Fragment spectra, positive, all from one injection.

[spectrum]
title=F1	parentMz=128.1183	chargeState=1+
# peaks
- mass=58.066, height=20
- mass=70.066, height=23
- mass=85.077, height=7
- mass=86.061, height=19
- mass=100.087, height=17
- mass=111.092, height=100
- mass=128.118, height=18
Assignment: Composition C6H14N3+; not identified further. Estimated probability 1.00. Eluted at 864 s.
Assigned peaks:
- 128.118 C6H14N3+ precursor
- 111.092 C6H11N2+ (loss of NH3)
- 100.087 C4H10N3+ (loss of C2H4)
- 85.077 C4H9N2+ (loss of C2H5N)
- 70.066 C4H8N+ (loss of C2H6N2)
- 58.066 C3H8N+ (loss of C3H6N2)
Chance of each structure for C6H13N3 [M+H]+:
- 3-(3-aminopropylamino)propanenitrile, N#CCCNCCCN, p=0.10
- (2-methyl-1,4,5,6-tetrahydropyrimidin-6-yl)methanamine, CC1=NCCC(CN)N1, p=0.06
- not listed, p=0.84

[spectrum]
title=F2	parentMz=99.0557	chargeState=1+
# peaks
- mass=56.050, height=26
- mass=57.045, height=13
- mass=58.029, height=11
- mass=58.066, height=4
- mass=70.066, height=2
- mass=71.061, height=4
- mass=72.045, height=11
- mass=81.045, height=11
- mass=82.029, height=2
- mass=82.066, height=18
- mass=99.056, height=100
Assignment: Composition C4H7N2O+; not identified further. Estimated probability 1.00. Eluted at 868 s.
Assigned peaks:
- 99.056 C4H7N2O+ precursor
- 82.029 C4H4NO+ (loss of NH3)
- 81.045 C4H5N2+ (loss of H2O)
- 72.045 C3H6NO+ (loss of HCN)
- 71.061 C3H7N2+ (loss of CO)
- 58.029 C2H4NO+ (loss of C2H3N)
- 57.045 C2H5N2+ (loss of C2H2O)
- 56.050 C3H6N+ (loss of HNCO)

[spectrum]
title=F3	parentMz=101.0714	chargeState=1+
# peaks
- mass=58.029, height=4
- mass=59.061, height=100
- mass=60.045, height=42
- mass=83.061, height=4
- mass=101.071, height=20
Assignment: Composition C4H9N2O+; not identified further. Estimated probability 0.95. Eluted at 870 s.
Assigned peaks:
- 101.071 C4H9N2O+ precursor
- 83.061 C4H7N2+ (loss of H2O)
- 60.045 C2H6NO+ (loss of C2H3N)
- 59.061 C2H7N2+ (loss of C2H2O)
- 58.029 C2H4NO+ (loss of C2H5N)

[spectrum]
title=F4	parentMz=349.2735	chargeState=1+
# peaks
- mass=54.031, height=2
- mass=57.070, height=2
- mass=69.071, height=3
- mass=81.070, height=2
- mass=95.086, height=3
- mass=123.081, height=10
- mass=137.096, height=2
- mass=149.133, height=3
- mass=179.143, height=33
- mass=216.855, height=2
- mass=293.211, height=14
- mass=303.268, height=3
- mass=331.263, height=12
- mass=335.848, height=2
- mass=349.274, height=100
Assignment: Composition C22H37O3+; not identified further. Estimated probability 0.99. Eluted at 871 s.
Assigned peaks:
- 349.274 C22H37O3+ precursor
- 331.263 C22H35O2+ (loss of H2O)
- 303.268 C21H35O+ (loss of CH2O2)
- 293.211 C18H29O3+ (loss of C4H8)
- 179.143 C12H19O+
- 149.133 C11H17+
- 137.096 C9H13O+
- 123.081 C8H11O+
- 95.086 C7H11+
- 81.070 C6H9+
- 69.071 C5H9+
- 57.070 C4H9+

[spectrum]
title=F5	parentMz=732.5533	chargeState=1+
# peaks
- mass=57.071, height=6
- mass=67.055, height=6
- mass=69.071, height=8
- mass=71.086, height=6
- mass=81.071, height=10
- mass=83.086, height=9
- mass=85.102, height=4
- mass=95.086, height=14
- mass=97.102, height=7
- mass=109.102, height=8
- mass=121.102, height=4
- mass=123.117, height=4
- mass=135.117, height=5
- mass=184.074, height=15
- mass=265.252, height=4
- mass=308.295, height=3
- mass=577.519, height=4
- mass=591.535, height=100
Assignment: Composition C40H79NO8P+; not identified further. Class: Glycerophospholipids. Estimated probability 1.00. Eluted at 871 s.
Assigned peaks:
- 591.535 C38H71O4+
- 184.074 C5H15NO4P+
- 135.117 C10H15+
- 109.102 C8H13+
- 97.102 C7H13+
- 95.086 C7H11+
- 85.102 C6H13+
- 83.086 C6H11+
- 81.071 C6H9+
- 71.086 C5H11+
- 69.071 C5H9+
- 67.055 C5H7+
- 57.071 C4H9+

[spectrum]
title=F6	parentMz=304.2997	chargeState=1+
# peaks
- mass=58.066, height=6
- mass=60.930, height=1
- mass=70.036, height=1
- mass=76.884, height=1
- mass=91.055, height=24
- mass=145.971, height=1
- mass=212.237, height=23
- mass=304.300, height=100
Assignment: Composition C21H38N+; not identified further. Class: Benzene and substituted derivatives. Estimated probability 1.00. Eluted at 873 s.
Assigned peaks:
- 304.300 C21H38N+ precursor
- 212.237 C14H30N+ (loss of C7H8)
- 91.055 C7H7+
- 58.066 C3H8N+

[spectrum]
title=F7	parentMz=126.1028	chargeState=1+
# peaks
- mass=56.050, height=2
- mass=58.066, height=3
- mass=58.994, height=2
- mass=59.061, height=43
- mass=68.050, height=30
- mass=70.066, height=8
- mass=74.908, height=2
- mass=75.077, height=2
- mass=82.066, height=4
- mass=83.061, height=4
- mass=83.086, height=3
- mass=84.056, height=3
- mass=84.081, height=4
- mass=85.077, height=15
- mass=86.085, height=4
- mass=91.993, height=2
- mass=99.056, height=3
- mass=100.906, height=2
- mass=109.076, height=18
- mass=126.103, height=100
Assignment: Composition C6H12N3+; not identified further. Estimated probability 1.00. Eluted at 874 s.
Assigned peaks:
- 126.103 C6H12N3+ precursor
- 109.076 C6H9N2+ (loss of NH3)
- 85.077 C4H9N2+ (loss of C2H3N)
- 84.081 C5H10N+ (loss of CH2N2)
- 84.056 C3H6N3+ (loss of C3H6)
- 83.061 C4H7N2+ (loss of C2H5N)
- 82.066 C5H8N+ (loss of CH4N2)
- 70.066 C4H8N+ (loss of C2H4N2)
- 68.050 C4H6N+ (loss of C2H6N2)
- 59.061 C2H7N2+ (loss of C4H5N)
- 58.066 C3H8N+ (loss of C3H4N2)
- 56.050 C3H6N+ (loss of C3H6N2)

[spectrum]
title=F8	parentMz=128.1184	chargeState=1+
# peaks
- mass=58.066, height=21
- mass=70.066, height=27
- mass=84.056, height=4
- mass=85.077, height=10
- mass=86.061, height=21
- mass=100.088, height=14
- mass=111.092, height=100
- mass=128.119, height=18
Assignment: Composition C6H14N3+; not identified further. Estimated probability 1.00. Eluted at 875 s.
Assigned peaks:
- 128.119 C6H14N3+ precursor
- 111.092 C6H11N2+ (loss of NH3)
- 100.088 C4H10N3+ (loss of C2H4)
- 85.077 C4H9N2+ (loss of C2H5N)
- 84.056 C3H6N3+ (loss of C3H8)
- 70.066 C4H8N+ (loss of C2H6N2)
- 58.066 C3H8N+ (loss of C3H6N2)
Chance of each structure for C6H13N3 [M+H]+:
- 3-(3-aminopropylamino)propanenitrile, N#CCCNCCCN, p=0.10
- (2-methyl-1,4,5,6-tetrahydropyrimidin-6-yl)methanamine, CC1=NCCC(CN)N1, p=0.06
- not listed, p=0.84

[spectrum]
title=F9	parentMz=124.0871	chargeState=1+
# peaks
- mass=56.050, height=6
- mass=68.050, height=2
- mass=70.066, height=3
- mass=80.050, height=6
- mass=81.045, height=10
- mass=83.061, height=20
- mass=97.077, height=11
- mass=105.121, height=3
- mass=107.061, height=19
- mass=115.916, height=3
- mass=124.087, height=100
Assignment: Composition C6H10N3+; not identified further. Estimated probability 1.00. Eluted at 878 s.
Assigned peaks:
- 124.087 C6H10N3+ precursor
- 107.061 C6H7N2+ (loss of NH3)
- 97.077 C5H9N2+ (loss of HCN)
- 83.061 C4H7N2+ (loss of C2H3N)
- 81.045 C4H5N2+ (loss of C2H5N)
- 80.050 C5H6N+ (loss of CH4N2)
- 70.066 C4H8N+ (loss of C2H2N2)
- 68.050 C4H6N+ (loss of C2H4N2)
- 56.050 C3H6N+ (loss of C3H4N2)

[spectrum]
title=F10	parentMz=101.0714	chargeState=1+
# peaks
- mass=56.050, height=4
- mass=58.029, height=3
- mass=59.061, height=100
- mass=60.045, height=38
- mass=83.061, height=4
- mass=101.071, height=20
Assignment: Composition C4H9N2O+; not identified further. Estimated probability 0.95. Eluted at 880 s.
Assigned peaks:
- 101.071 C4H9N2O+ precursor
- 83.061 C4H7N2+ (loss of H2O)
- 60.045 C2H6NO+ (loss of C2H3N)
- 59.061 C2H7N2+ (loss of C2H2O)
- 56.050 C3H6N+ (loss of CH3NO)

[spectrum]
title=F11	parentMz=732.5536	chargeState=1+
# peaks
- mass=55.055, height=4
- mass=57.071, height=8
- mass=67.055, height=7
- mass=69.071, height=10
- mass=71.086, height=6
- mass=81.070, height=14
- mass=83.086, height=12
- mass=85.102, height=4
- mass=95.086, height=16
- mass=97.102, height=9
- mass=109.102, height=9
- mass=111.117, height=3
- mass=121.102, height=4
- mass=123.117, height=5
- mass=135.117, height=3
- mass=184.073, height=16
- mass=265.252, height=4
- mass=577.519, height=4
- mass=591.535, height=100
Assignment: Composition C40H79NO8P+; not identified further. Class: Glycerophospholipids. Estimated probability 1.00. Eluted at 882 s.
Assigned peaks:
- 591.535 C38H71O4+
- 577.519 C37H69O4+
- 184.073 C5H15NO4P+
- 123.117 C9H15+
- 121.102 C9H13+
- 109.102 C8H13+
- 97.102 C7H13+
- 95.086 C7H11+
- 85.102 C6H13+
- 83.086 C6H11+
- 81.070 C6H9+
- 71.086 C5H11+
- 69.071 C5H9+
- 67.055 C5H7+
- 57.071 C4H9+

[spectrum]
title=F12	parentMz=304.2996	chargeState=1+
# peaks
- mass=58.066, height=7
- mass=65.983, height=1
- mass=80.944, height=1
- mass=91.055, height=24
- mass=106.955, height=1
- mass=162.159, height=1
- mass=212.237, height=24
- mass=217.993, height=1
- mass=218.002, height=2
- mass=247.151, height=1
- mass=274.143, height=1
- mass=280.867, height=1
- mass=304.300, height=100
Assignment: [M]+ of C21H38N: Benzododecinium, CCCCCCCCCCCC[N+](C)(C)Cc1ccccc1, or an isomer much like it. Class: Benzene and substituted derivatives. Estimated probability 0.95. Eluted at 883 s.
Assigned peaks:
- 304.300 C21H38N+ precursor
- 212.237 C14H30N+ (loss of C7H8)
- 91.055 C7H7+
- 58.066 C3H8N+
Chance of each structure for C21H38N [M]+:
- Benzododecinium, CCCCCCCCCCCC[N+](C)(C)Cc1ccccc1, p=0.95
- not listed, p=0.05

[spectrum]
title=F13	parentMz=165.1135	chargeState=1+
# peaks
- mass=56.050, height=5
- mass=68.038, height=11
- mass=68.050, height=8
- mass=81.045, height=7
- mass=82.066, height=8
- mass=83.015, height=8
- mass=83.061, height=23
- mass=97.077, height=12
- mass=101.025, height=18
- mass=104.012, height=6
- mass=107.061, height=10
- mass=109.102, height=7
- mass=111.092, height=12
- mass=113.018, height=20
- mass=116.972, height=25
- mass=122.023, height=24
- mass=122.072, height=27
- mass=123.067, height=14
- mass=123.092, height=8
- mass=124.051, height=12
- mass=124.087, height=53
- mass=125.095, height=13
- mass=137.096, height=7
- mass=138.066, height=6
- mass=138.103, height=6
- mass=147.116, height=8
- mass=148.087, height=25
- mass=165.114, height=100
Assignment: Composition C8H13N4+; not identified further. Estimated probability 0.99. Eluted at 884 s.
Assigned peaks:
- 165.114 C8H13N4+ precursor
- 148.087 C8H10N3+ (loss of NH3)
- 138.103 C7H12N3+ (loss of HCN)
- 124.087 C6H10N3+ (loss of C2H3N)
- 123.092 C7H11N2+ (loss of CH2N2)
- 123.067 C5H7N4+ (loss of C3H6)
- 122.072 C6H8N3+ (loss of C2H5N)
- 111.092 C6H11N2+ (loss of C2H2N2)
- 107.061 C6H7N2+ (loss of C2H6N2)
- 97.077 C5H9N2+ (loss of C3H4N2)
- 83.061 C4H7N2+ (loss of C4H6N2)
- 82.066 C5H8N+ (loss of C3H5N3)
- 81.045 C4H5N2+ (loss of C4H8N2)
- 68.050 C4H6N+ (loss of C4H7N3)
- 56.050 C3H6N+

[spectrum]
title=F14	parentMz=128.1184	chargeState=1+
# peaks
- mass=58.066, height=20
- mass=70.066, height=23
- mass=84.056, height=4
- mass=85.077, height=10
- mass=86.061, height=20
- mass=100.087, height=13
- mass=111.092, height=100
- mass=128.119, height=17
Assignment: Composition C6H14N3+; not identified further. Estimated probability 1.00. Eluted at 886 s.
Assigned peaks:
- 128.119 C6H14N3+ precursor
- 111.092 C6H11N2+ (loss of NH3)
- 100.087 C4H10N3+ (loss of C2H4)
- 85.077 C4H9N2+ (loss of C2H5N)
- 84.056 C3H6N3+ (loss of C3H8)
- 70.066 C4H8N+ (loss of C2H6N2)
- 58.066 C3H8N+ (loss of C3H6N2)
Chance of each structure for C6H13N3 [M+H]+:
- 3-(3-aminopropylamino)propanenitrile, N#CCCNCCCN, p=0.10
- (2-methyl-1,4,5,6-tetrahydropyrimidin-6-yl)methanamine, CC1=NCCC(CN)N1, p=0.06
- not listed, p=0.84

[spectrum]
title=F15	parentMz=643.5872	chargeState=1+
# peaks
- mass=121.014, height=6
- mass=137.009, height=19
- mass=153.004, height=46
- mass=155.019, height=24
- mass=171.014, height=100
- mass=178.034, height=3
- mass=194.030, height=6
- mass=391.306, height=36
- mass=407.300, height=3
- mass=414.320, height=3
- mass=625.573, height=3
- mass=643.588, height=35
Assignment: No confident match or formula. Eluted at 890 s.

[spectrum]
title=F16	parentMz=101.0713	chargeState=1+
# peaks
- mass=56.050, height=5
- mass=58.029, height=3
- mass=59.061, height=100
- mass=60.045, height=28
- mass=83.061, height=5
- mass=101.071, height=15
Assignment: Composition C4H9N2O+; not identified further. Estimated probability 0.95. Eluted at 890 s.
Assigned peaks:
- 101.071 C4H9N2O+ precursor
- 83.061 C4H7N2+ (loss of H2O)
- 60.045 C2H6NO+ (loss of C2H3N)
- 59.061 C2H7N2+ (loss of C2H2O)
- 56.050 C3H6N+ (loss of CH3NO)

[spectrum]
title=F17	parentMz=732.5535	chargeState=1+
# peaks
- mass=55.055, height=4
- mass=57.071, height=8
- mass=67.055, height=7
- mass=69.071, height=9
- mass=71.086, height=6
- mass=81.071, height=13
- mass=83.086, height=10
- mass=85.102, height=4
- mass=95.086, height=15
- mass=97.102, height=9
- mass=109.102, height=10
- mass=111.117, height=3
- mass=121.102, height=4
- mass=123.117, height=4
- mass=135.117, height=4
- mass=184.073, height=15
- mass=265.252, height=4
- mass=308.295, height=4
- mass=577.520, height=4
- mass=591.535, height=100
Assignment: Composition C40H79NO8P+; not identified further. Class: Glycerophospholipids. Estimated probability 1.00. Eluted at 892 s.
Assigned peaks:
- 591.535 C38H71O4+
- 577.520 C37H69O4+
- 184.073 C5H15NO4P+
- 135.117 C10H15+
- 123.117 C9H15+
- 121.102 C9H13+
- 109.102 C8H13+
- 97.102 C7H13+
- 95.086 C7H11+
- 85.102 C6H13+
- 83.086 C6H11+
- 81.071 C6H9+
- 71.086 C5H11+
- 69.071 C5H9+
- 67.055 C5H7+
- 57.071 C4H9+

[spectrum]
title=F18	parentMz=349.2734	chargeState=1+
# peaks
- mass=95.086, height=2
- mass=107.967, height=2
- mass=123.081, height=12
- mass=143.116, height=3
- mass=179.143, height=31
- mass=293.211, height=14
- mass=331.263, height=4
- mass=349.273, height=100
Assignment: Composition C22H37O3+; not identified further. Estimated probability 0.99. Eluted at 893 s.
Assigned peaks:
- 349.273 C22H37O3+ precursor
- 331.263 C22H35O2+ (loss of H2O)
- 293.211 C18H29O3+ (loss of C4H8)
- 179.143 C12H19O+
- 123.081 C8H11O+
- 95.086 C7H11+

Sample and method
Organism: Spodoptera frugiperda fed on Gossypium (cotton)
MS platform: Q Exactive
Preparation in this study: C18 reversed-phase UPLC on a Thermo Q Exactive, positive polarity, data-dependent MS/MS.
Material: larval midgut content
Method: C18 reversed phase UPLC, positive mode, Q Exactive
Project: Massive Cotton pos gutcontent faeces
Accession: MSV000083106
